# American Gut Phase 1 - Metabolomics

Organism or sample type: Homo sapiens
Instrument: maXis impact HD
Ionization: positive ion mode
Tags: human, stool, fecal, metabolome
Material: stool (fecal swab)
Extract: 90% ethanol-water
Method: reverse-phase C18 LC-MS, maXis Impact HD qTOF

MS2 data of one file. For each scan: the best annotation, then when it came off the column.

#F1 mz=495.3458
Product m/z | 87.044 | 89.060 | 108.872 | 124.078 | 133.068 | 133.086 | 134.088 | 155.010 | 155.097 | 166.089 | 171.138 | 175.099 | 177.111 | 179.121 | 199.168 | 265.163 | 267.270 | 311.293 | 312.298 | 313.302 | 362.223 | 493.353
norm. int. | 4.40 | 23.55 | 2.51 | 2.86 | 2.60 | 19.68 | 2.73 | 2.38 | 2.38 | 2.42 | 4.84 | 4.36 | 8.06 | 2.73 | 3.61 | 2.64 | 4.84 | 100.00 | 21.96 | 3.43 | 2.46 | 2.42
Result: Composition C30H48NaO4+; not identified further. This ion alone may not settle the call. Eluted at 7.9 min.
Annotated peaks: 87.044 C4H7O2+; 171.138 C10H19O2+; 311.293 C20H39O2+

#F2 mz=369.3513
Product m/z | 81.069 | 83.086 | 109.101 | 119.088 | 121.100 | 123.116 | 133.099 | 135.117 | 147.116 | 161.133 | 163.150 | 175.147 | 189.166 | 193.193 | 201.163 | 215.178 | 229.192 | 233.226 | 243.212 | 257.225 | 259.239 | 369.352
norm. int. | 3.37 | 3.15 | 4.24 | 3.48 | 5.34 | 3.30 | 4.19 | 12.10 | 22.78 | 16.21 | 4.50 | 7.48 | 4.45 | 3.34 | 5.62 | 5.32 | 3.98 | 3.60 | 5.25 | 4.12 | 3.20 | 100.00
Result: Composition C27H45+; not identified further. Likely class: Steroids and steroid derivatives. Eluted at 9.6 min.
Annotated peaks: 81.069 C6H9+; 83.086 C6H11+; 109.101 C8H13+; 121.100 C9H13+; 123.116 C9H15+; 135.117 C10H15+; 147.116 C11H15+; 161.133 C12H17+; 175.147 C13H19+; 201.163 C15H21+; 215.178 C16H23+; 233.226 C17H29+; 243.212 C18H27+; 257.225 C19H29+; 369.352 C27H45+ (precursor)

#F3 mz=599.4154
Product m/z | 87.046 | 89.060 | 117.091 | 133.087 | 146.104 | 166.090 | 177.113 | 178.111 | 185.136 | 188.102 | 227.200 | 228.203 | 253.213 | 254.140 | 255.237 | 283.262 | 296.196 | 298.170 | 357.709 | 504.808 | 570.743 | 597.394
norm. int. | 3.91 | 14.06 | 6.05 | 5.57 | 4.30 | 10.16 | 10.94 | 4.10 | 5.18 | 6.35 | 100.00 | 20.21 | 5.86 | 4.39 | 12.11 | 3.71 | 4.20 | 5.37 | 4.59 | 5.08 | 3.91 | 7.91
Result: Composition C33H59O9+; not identified further. Eluted at 6.7 min.
Ranked candidates for C33H60O10 [M+H-H2O]+: Nonoxynol-9, CCCCCCCCCc1ccc(OCCOCCOCCOCCOCCOCCOCCOCCOCCO)cc1 (26%); something else (74%)
Annotated peaks: 117.091 C6H13O2+; 227.200 C14H27O2+

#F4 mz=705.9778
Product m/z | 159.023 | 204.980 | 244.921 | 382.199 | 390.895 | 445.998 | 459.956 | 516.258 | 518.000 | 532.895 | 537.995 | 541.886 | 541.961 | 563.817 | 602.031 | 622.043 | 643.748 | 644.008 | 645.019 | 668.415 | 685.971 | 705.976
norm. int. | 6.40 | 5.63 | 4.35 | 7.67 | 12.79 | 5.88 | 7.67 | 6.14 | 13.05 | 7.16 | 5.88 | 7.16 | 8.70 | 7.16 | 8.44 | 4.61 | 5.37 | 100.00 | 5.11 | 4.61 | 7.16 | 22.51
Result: Formula C19H22FNO20S2 ([M+K]+), rings plus double bonds: 9. No structure assigned. Eluted at 1.4 min.
Annotated peaks: 244.921 C4H2FO7S2+; 602.031 C18H20NO20S+; 644.008 C19H22FKO19S+•; 685.971 C19H21KNO20S2+ (HF lost); 705.976 C19H22FKNO20S2+ (precursor)

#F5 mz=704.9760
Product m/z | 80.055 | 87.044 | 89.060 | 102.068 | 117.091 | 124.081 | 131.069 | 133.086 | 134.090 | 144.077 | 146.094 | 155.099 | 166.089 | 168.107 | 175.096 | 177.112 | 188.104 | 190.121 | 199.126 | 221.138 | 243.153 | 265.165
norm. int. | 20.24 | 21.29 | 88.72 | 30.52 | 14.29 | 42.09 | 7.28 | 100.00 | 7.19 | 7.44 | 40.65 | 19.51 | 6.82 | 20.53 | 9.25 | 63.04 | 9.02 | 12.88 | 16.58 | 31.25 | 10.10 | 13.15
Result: Ion C18H21BrF2KN4O16+; neutral C18H21BrF2N4O16, RDBE 9; structure open. Eluted at 4.7 min.
Annotated peaks: 87.044 C4H7O2+; 89.060 C4H9O2+; 117.091 C6H13O2+; 131.069 C6H11O3+; 144.077 C5H10N3O2+; 155.099 C5H13F2N2O+; 175.096 C8H15O4+

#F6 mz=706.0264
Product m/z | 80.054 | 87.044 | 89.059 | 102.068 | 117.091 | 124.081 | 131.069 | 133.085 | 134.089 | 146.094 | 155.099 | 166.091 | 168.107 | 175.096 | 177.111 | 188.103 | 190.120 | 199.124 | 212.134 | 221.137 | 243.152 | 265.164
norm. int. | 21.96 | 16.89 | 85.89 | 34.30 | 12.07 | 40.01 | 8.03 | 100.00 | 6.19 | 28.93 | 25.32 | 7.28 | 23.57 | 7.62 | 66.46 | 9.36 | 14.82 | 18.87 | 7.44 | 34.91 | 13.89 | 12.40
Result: C20H23BrF2N5O16+ fits the precursor and fragments; [M+H]+ of C20H22BrF2N5O16. Structure not assigned. Eluted at 4.8 min.
Annotated peaks: 87.044 C4H7O2+; 89.059 C4H9O2+; 117.091 C6H13O2+; 131.069 C6H11O3+; 155.099 C5H13F2N2O+; 188.103 C7H14N3O3+; 212.134 C5H18N5O4+; 265.164 C13H21N4O2+
